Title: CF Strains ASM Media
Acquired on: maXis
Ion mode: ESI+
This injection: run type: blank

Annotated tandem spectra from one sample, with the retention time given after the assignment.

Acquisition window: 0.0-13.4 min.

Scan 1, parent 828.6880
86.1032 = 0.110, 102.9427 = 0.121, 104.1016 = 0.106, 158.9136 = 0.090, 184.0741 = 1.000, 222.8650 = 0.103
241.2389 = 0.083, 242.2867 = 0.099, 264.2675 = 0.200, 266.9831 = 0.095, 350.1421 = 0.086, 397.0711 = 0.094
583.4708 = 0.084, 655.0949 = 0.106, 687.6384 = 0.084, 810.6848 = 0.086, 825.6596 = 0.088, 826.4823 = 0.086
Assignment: ether phosphatidylcholine; PC O-40:2; C48H94NO7P; [M+H]+. Sum composition; the individual chains are not resolved. Eluted at 8.0 min.
Assigned peaks: 687.6384: C42H88O4P+ loss of C6H7NO3 | 583.4708: C31H68O7P+ | 264.2675: C18H34N+

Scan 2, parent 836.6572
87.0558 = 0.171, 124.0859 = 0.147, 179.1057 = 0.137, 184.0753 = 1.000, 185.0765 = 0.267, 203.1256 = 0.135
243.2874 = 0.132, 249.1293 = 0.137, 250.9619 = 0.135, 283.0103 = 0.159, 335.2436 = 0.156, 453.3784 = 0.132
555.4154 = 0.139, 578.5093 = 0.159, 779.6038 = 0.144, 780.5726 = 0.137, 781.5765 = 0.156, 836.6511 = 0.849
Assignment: Level 4: C49H91NO7P+. Eluted at 10.0 min.
Assigned peaks: 836.6511: C49H91NO7P+ precursor | 555.4154: C32H60O5P+ | 249.1293: C18H17O+ | 179.1057: C11H15O2+

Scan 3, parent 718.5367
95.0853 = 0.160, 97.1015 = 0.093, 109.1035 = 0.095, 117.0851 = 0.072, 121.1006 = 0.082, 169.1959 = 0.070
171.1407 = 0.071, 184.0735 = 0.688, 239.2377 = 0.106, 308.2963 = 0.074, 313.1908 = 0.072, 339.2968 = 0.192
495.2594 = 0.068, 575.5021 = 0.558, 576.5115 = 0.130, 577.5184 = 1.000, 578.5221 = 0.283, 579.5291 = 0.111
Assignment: Composition C39H77NO8P+; not identified further. Likely class: Glycerophospholipids. (p = 0.99). Eluted at 9.3 min.
Assigned peaks: 577.5184: C37H69O4+ loss of C2H8NO4P | 576.5115: C33H71NO4P+ loss of C6H6O4 | 575.5021: C37H67O4+ loss of C2H10NO4P | 313.1908: C17H30O3P+ | 308.2963: C20H38NO+ | 239.2377: C16H31O+ | 169.1959: C12H25+ | 121.1006: C9H13+ | 97.1015: C7H13+ | 95.0853: C7H11+

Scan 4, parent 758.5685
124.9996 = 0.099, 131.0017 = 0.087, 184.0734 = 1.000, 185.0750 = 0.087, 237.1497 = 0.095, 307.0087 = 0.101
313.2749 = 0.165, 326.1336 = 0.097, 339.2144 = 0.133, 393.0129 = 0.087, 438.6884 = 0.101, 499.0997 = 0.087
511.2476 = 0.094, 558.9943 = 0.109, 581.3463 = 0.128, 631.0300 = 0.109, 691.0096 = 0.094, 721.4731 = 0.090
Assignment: Level 3: PC 34:2 | C42H80NO8P | [M+H]+. Only the total of carbons and double bonds is known. Eluted at 6.4 min.
Assigned peaks: 339.2144: C19H31O5+ | 326.1336: C12H25NO7P+ | 313.2749: C19H37O3+ | 237.1497: C14H21O3+ | 124.9996: C2H6O4P+

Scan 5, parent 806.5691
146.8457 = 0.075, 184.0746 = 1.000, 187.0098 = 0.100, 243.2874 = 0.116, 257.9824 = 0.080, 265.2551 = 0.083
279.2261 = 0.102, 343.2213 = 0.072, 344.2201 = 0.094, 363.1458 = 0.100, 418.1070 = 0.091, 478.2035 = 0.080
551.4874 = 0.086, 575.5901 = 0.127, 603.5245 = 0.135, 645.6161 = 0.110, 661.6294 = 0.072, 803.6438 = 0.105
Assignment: Fragments are those of a phosphatidylcholine. Mass fits PC 38:6, C46H80NO8P, as [M+H]+. Only the total of carbons and double bonds is known. Eluted at 7.9 min.
Assigned peaks: 645.6161: C43H81O3+ loss of C3NO5P

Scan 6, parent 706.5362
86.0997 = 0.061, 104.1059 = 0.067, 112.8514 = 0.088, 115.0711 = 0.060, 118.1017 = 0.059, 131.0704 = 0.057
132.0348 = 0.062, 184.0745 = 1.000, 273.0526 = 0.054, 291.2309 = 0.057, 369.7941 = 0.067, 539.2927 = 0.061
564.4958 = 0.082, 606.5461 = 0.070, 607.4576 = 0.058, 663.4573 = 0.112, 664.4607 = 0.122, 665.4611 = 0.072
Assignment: PC 30:0, C38H76NO8P, [M+H]+; phosphatidylcholine by its class-specific fragments. Only the total of carbons and double bonds is known. Eluted at 9.9 min.
Assigned peaks: 606.5461: C38H72NO4+ loss of H5O4P | 564.4958: C35H66NO4+ loss of C3H11O4P | 291.2309: C19H31O2+ | 131.0704: C6H11O3+ | 104.1059: C5H14NO+

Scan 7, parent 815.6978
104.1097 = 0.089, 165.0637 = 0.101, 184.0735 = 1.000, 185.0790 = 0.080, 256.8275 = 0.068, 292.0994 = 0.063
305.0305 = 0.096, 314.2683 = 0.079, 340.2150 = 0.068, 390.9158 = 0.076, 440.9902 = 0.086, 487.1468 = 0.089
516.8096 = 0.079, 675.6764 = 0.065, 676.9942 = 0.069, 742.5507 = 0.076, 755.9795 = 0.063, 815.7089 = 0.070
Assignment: sphingomyelin; SM 42:1;O2; C47H95N2O6P; [M+H]+. Eluted at 7.7 min.
Assigned peaks: 815.7089: C47H96N2O6P+ precursor | 675.6764: C44H87N2O2+ loss of C3H9O4P | 314.2683: C18H36NO3+
